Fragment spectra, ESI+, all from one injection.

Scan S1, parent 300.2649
300.2646 100 C16H34N3O2+ precursor
86.0965 42 C5H12N+
128.1070 32 C7H14NO+
185.8098 4
261.2820 4
156.1031 4
70.0656 4 C4H8N+
211.9876 3
118.8608 3
66.8820 3
Result: Composition C16H34N3O2+; not identified further. Class: Carboxylic acids and derivatives. Retention time: 1.4 min.

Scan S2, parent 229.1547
86.0965 100 C5H12N+
170.1539 95 C10H20NO+
116.0706 41 C5H10NO2+
114.0914 16 C6H12NO+
130.0863 9 C6H12NO2+
70.0653 8 C4H8N+
60.0813 7 C3H10N+
85.0650 7 C5H9O+
229.1541 6 C11H21N2O3+ precursor
102.0913 4
69.0701 4
57.0703 3
72.0810 3
Result: Ion C11H21N2O3+, likely [M+H]+ of C11H20N2O3; structure open. Class: Carboxylic acids and derivatives. Retention time: 1.3 min.
Chance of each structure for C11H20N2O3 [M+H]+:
  Leucylproline, CC(C)CC(N)C(=O)N1CCCC1C(=O)O, p=21%
  H-Ile-Pro-OH, CCC(C)C(N)C(=O)N1CCCC1C(=O)O, p=11%
  other, p=68%

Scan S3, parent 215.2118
215.2119 100 C12H27N2O+ precursor
114.1278 27 C7H16N+
86.0966 20 C5H12N+
170.1538 13 C10H20NO+
176.9381 7
84.9595 6
158.9279 4
204.9335 3
194.9487 2
114.0913 2 C6H12NO+
102.9707 2
57.0705 1 C4H9+
85.0650 1 C5H9O+
131.1544 1 C7H19N2+
71.0344 1
103.0444 1
58.0325 1
Result: Ion C12H27N2O+, likely [M+H]+ of C12H26N2O; structure open. Retention time: 1.2 min.

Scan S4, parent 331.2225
72.0811 100 C4H10N+
260.1493 98 C12H22NO5+
331.2213 52 C16H31N2O5+ precursor
101.0597 23 C5H9O2+
218.1388 20 C10H20NO4+
102.0549 15 C4H8NO2+
84.0811 14 C5H10N+
86.0965 12 C5H12N+
129.1020 9 C6H13N2O+
314.1950 6
70.0656 6 C4H8N+
85.0758 6 C4H9N2+
84.0446 6 C4H6NO+
159.0913 5 C10H11N2+
59.0236 4
297.8924 3
Result: Best formula C16H30N2O5 as [M+H]+; not identified further. Retention time: 0.6 min.

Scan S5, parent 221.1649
86.0965 100 C5H12N+
221.1649 72 C13H21N2O+ precursor
204.1383 41 C13H18NO+
91.0542 23 C7H7+
120.0807 10 C8H10N+
103.1231 7 C5H15N2+
69.0701 3
148.0755 2
136.0758 2
Result: Ion C13H21N2O+, likely [M+H]+ of C13H20N2O; structure open. Retention time: 1.5 min.
Chance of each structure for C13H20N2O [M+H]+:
  N-(5-aminopentyl)-2-phenylacetamide, NCCCCCNC(=O)Cc1ccccc1 (in silico), p=23%
  other, p=77%

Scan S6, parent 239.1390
152.0706 100 C8H10NO2+
239.1389 50 C12H19N2O3+ precursor
134.0599 15 C8H8NO+
140.0706 10 C7H10NO2+
169.0970 6 C8H13N2O2+
151.0867 4
Result: Ion C12H19N2O3+, likely [M+H]+ of C12H18N2O3; structure open. Retention time: 1.4 min.
Chance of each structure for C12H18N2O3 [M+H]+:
  CCCC(=O)NCc1c(CO)cnc(C)c1O (in silico), p=7%
  Cc1ncc(CO)c(CNC(=O)C(C)C)c1O, p=5%
  other, p=88%

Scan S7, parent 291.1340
291.1342 100 C15H19N2O4+ precursor
256.0965 25 C15H14NO3+
273.1230 24 C15H17N2O3+
228.1018 14 C14H14NO2+
164.0707 10 C9H10NO2+
214.0863 10 C13H12NO2+
274.1075 8 C15H16NO4+
182.0812 8 C9H12NO3+
110.0599 8 C6H8NO+
136.0752 6 C8H10NO+
146.0596 4 C9H8NO+
95.1310 3
160.1304 3
65.9233 3
Result: Ion C15H19N2O4+, likely [M+H]+ of C15H18N2O4; structure open. Retention time: 1.3 min.

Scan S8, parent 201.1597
145.1335 100 C7H17N2O+ (*NCCCCCNC(C)=O)
86.0965 69 C5H12N+
128.1070 64 C7H14NO+
159.1494 27 C8H19N2O+
201.1598 23 C10H21N2O2+ precursor
142.1227 23 C8H16NO+ (*CCCCCNC(=O)CC)
72.0447 7 C3H6NO+
113.9638 6
72.9373 5
72.0812 4 C4H10N+
57.0341 3 C3H5O+
131.9744 3
173.1293 3
183.1502 3 C10H19N2O+
69.0703 3 C5H9+
144.0811 3
131.9876 3
86.0600 3 C4H8NO+
177.9561 3
103.1234 2 C5H15N2+
100.1120 2
155.9745 2
Result: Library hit: CCC(=O)NCCCCCNC(C)=O; C10H20N2O2; [M+H]+. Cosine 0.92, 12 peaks. Retention time: 1.2 min.

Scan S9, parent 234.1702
118.0862 100 C5H12NO2+
58.0656 82 C3H8N+
234.1703 60 C11H24NO4+ precursor
59.0496 28 C3H7O+
74.0604 5 C3H8NO+
84.0809 3
100.0756 3
120.0809 2
70.0654 2
188.1471 2
72.0810 2
Result: Composition C11H24NO4+; not identified further. Retention time: 0.6 min.

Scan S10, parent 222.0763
148.0392 100 C8H6NO2+
162.0549 76 C9H8NO2+
222.0767 62 C11H12NO4+ precursor
176.0706 43 C10H10NO2+
120.0444 39 C7H6NO+
194.0440 28 C9H8NO4+
204.0651 20 C11H10NO3+
186.0551 16 C11H8NO2+
134.0600 13 C8H8NO+
148.0756 11 C9H10NO+
150.0548 10 C8H8NO2+
158.0603 10 C10H8NO+
178.1216 9
122.0597 7 C7H8NO+
119.0499 6 C8H7O+
129.8772 5
91.0543 5 C7H7+
121.0656 5 C8H9O+
Result: Ion C11H12NO4+, likely [M+H]+ of C11H11NO4; structure open. Retention time: 0.7 min.

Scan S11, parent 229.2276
229.2275 100 C13H29N2O+ precursor
86.0965 33 C5H12N+
170.1540 31 C10H20NO+
116.0706 10
114.0913 5 C6H12NO+
70.0656 3 C4H8N+
69.0700 2 C5H9+
60.0812 2 C3H10N+
85.0648 2 C5H9O+
130.0862 2
57.0704 1 C4H9+
102.0911 1 C5H12NO+
84.0808 1
72.0811 1
Result: Composition C13H29N2O+; not identified further. Retention time: 1.4 min.

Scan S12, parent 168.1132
95.0604 100 C5H7N2+ (*CCc1c[nH]cn1)
168.1132 39 C8H14N3O+ precursor
112.0869 36 C5H10N3+ (*NCCc1c[nH]cn1)
150.1026 21 C8H12N3+
109.0761 4 C6H9N2+
57.0340 2 C3H5O+
Result: Level 2: C8H13N3O | [M+H]+ | CCC(=O)NCCc1c[nH]cn1. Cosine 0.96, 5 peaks. Retention time: 0.3 min.

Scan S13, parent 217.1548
84.0809 100 C5H10N+
129.1022 95 C6H13N2O+
72.0811 87 C4H10N+
158.1176 59
130.0863 49 C6H12NO2+
217.1548 36 C10H21N2O3+ precursor
147.1128 31 C6H15N2O2+
98.0964 23
84.9598 14
154.1227 12 C9H16NO+
116.0706 12 C5H10NO2+
71.0494 11 C4H7O+
128.1070 8
181.1336 6 C10H17N2O+
200.1286 5 C10H18NO3+
143.1263 5
199.1441 5 C10H19N2O2+
74.0603 4 C3H8NO+
70.0653 4 C4H8N+
101.1073 4 C5H13N2+
118.0861 4
112.0759 3 C6H10NO+
Result: Formula C10H20N2O3, ion [M+H]+. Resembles Lys-C4:0 (CCCC(=O)NC(CCCCN)C(=O)O) but not peak for peak; possibly an isomer. Could also be C4:0 N-Acyl Lysine (CCCC(=O)NCCCCC(N)C(=O)O). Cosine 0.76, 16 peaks. Retention time: 0.4 min.

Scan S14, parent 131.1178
114.0914 100 C6H12NO+
72.0811 54 C4H10N+ (*CCCCN)
85.0842 15
72.0447 14 C3H6NO+
131.1178 11 C6H15N2O+ precursor
86.0965 5 C5H12N+
84.0809 4
60.0449 3
Result: C6H14N2O, seen as [M+H]+; assigned to N-acetylputrescine, CC(=O)NCCCCN. Retention time: 0.3 min.
Chance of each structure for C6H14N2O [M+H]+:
  N-acetylputrescine, CC(=O)NCCCCN, p=99%
  other, p=1%

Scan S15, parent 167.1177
72.0811 100 C4H10N+
122.0964 99 C8H12N+
121.0843 38
150.0912 32 C9H12NO+
167.1174 30 C9H15N2O+ precursor
110.0348 28
139.1229 20 C8H15N2+
108.0442 19 C6H6NO+
152.0289 17
84.9596 16
98.0600 13 C5H8NO+
58.0655 12 C3H8N+
120.0810 11 C8H10N+
119.0492 10
149.0235 9
120.0571 8
91.0541 6 C7H7+
140.0342 6
121.0646 6 C8H9O+
68.0497 5 C4H6N+
80.0499 4 C5H6N+
Result: Composition C9H15N2O+; not identified further. Retention time: 0.8 min.
Chance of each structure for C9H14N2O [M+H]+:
  NCCCCn1cccc1C=O (in silico), p=12%
  NCCCCc1ccc(C=O)[nH]1 (in silico), p=4%
  other, p=84%

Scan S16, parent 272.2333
272.2334 100 C14H30N3O2+ precursor
142.1227 32 C8H16NO+
114.0914 21 C6H12NO+
72.0811 13 C4H10N+
185.1649 8 C10H21N2O+
70.0656 8 C4H8N+
128.1069 8 C7H14NO+
86.0967 6 C5H12N+
175.1184 6
126.1279 4 C8H16N+
116.0706 4 C5H10NO2+
213.1962 4 C12H25N2O+
84.0809 3 C5H10N+
131.1176 3 C6H15N2O+
100.0760 2 C5H10NO+
110.0714 2 C5H8N3+
129.1021 2 C6H13N2O+
86.0601 2 C4H8NO+
72.0447 2 C3H6NO+
213.1233 2
143.1172 2 C7H15N2O+
60.0561 1
Result: Ion C14H30N3O2+, likely [M+H]+ of C14H29N3O2; structure open. Retention time: 0.6 min.
Chance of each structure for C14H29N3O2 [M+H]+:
  CCCC(=O)NCCCCNCCCCNC(C)=O (in silico), p=17%
  other, p=83%

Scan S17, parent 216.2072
216.2070 100 C11H26N3O+ precursor
142.1227 69 C8H16NO+
199.1804 45 C11H23N2O+
72.0811 33 C4H10N+
100.0757 22 C5H10NO+
128.1069 16 C7H14NO+
84.9599 15
58.0656 13 C3H8N+
112.1121 12 C7H14N+
86.0966 10 C5H12N+
84.0809 10 C5H10N+
141.0482 9
145.0762 9
199.1226 7
129.1019 6 C6H13N2O+
116.0705 6
159.1492 5 C8H19N2O+
211.0137 5
206.0704 4
70.0655 4 C4H8N+
185.0380 4
102.9704 4
Result: Ion C11H26N3O+, likely [M+H]+ of C11H25N3O; structure open. Class: Carboximidic acids and derivatives. Retention time: 0.4 min.
Chance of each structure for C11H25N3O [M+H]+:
  CC(C)C(=O)NCCCCNCCCN (in silico), p=8%
  CCCC(=O)NCCCCNCCCN (in silico), p=4%
  other, p=88%

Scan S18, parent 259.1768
259.1766 100 C11H23N4O3+ precursor
158.0923 46 C6H12N3O2+
175.1190 38 C6H15N4O2+
200.1281 28 C10H18NO3+
84.0810 24
72.0811 24 C4H10N+
242.1503 21 C11H20N3O3+
86.0965 18 C5H12N+
112.0869 16 C5H10N3+
70.0654 16 C4H8N+
116.0708 14 C5H10NO2+
128.1071 14
115.0864 12 C5H11N2O+
114.1028 11 C5H12N3+
129.1022 11
120.0806 10
60.0559 9
213.9866 9
115.0946 8
238.8482 8
114.0919 7
152.9204 7
Result: C11H22N4O3, [M+H]+: Arg-C5:0 or an isomer (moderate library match). CCCCC(=O)NC(CCCN=C(N)N)C(=O)O. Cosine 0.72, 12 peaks. Retention time: 0.7 min.

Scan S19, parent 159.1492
142.1227 100 C8H16NO+
86.0965 88 C5H12N+
159.1493 45 C8H19N2O+ precursor
72.0811 31 C4H10N+
70.0655 20 C4H8N+
113.0710 14
86.0602 12 C4H8NO+
100.0757 8 C5H10NO+
71.0495 5 C4H7O+
103.1230 4
57.0340 4
114.0550 4
69.0702 3
74.0603 3
Result: Ion C8H19N2O+, likely [M+H]+ of C8H18N2O; structure open. Class: Carboximidic acids and derivatives. Retention time: 0.3 min.
Chance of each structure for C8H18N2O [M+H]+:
  CCC=C(O)NCCCCN (in silico), p=12%
  other, p=88%

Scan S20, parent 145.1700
86.0965 100 C5H12N+
121.9662 38
122.0192 27
118.0651 26
62.9295 8
60.0812 8 C3H10N+
145.1700 7 C8H21N2+ precursor
103.9555 5
69.0702 4
128.1068 4
97.0076 2
Result: Composition C8H21N2+; not identified further. Retention time: 1.0 min.
Chance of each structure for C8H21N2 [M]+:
  C[N+](C)(C)CCCCCN, p=24%
  other, p=76%

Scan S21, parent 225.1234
152.0706 100 C8H10NO2+
225.1233 47 C11H17N2O3+ precursor
134.0598 17 C8H8NO+
140.0706 9 C7H10NO2+
151.0870 3
169.0971 3
Result: Ion C11H17N2O3+, likely [M+H]+ of C11H16N2O3; structure open. Class: Pyridines and derivatives. Retention time: 0.6 min.
Chance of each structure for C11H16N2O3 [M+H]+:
  CCC(=O)NCc1c(CO)cnc(C)c1O, p=24%
  other, p=76%

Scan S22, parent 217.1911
158.1176 100 C8H16NO2+
84.9598 60
98.0965 40 C6H12N+
84.0809 13 C5H10N+
129.1022 11 C6H13N2O+
102.9703 11
206.9664 7
188.9557 6
130.0863 6 C6H12NO2+
116.0706 5 C5H10NO2+
120.9808 5
147.1128 4
217.1910 4 C11H25N2O2+ precursor
80.9480 4
60.0812 3
211.9530 3
192.9863 3
160.9607 2
132.9659 2
Result: Composition C11H25N2O2+; not identified further. Retention time: 0.3 min.

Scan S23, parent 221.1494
72.0811 100 C4H10N+
192.9862 57
202.9703 53
186.1124 23 C9H16NO3+
221.1496 18 C9H21N2O4+ precursor
168.1019 15 C9H14NO2+
204.1230 14 C9H18NO4+
185.1284 10 C9H17N2O2+
164.9913 9
70.0654 8 C4H8N+
144.1018 7 C7H14NO2+
136.9964 7
203.1392 7 C9H19N2O3+
174.9752 7
218.9836 6
155.0067 5
84.0809 4 C5H10N+
88.9527 4
90.9766 4
184.9587 3
126.0915 3
143.1173 3
Result: Ion C9H21N2O4+, likely [M+H]+ of C9H20N2O4; structure open. Class: Organooxygen compounds. Retention time: 0.2 min.
Chance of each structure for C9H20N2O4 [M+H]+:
  NCCCCNCC(=O)C(O)C(O)CO (in silico), p=18%
  2-(4-aminobutylamino)oxane-3,4,5-triol, NCCCCNC1OCC(O)C(O)C1O, p=3%
  other, p=79%

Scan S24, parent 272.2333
272.2336 100 C14H30N3O2+ precursor
114.0913 66 C6H12NO+
128.1069 50 C7H14NO+
70.0654 25 C4H8N+
213.1390 25
254.1293 15
175.1191 12
86.0965 9 C5H12N+
84.0813 9 C5H10N+
190.1133 8
100.0752 8 C5H10NO+
142.1218 7 C8H16NO+
255.1456 7
72.0813 7 C4H10N+
60.0256 6
Result: Composition C14H30N3O2+; not identified further. Retention time: 0.9 min.

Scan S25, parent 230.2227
100.0757 100 C5H10NO+
230.2229 39 C12H28N3O+ precursor
72.0811 23 C4H10N+
213.1960 21 C12H25N2O+
114.0914 19 C6H12NO+
156.1384 14 C9H18NO+
142.1226 12 C8H16NO+
112.1121 7 C7H14N+
184.0455 6
213.1609 6
58.0656 4
84.0809 3
72.0447 3
89.1075 3
131.1180 2
Result: Ion C12H28N3O+, likely [M+H]+ of C12H27N3O; structure open. Class: Carboximidic acids and derivatives. Retention time: 0.4 min.
Chance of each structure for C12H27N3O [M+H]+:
  CCCCC(=O)NCCCNCCCCN (in silico), p=11%
  CC(C)CC(=O)NCCCNCCCCN (in silico), p=5%
  other, p=84%

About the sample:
Source given for the study: environmental samples
Instrument: Q Exactive
Method: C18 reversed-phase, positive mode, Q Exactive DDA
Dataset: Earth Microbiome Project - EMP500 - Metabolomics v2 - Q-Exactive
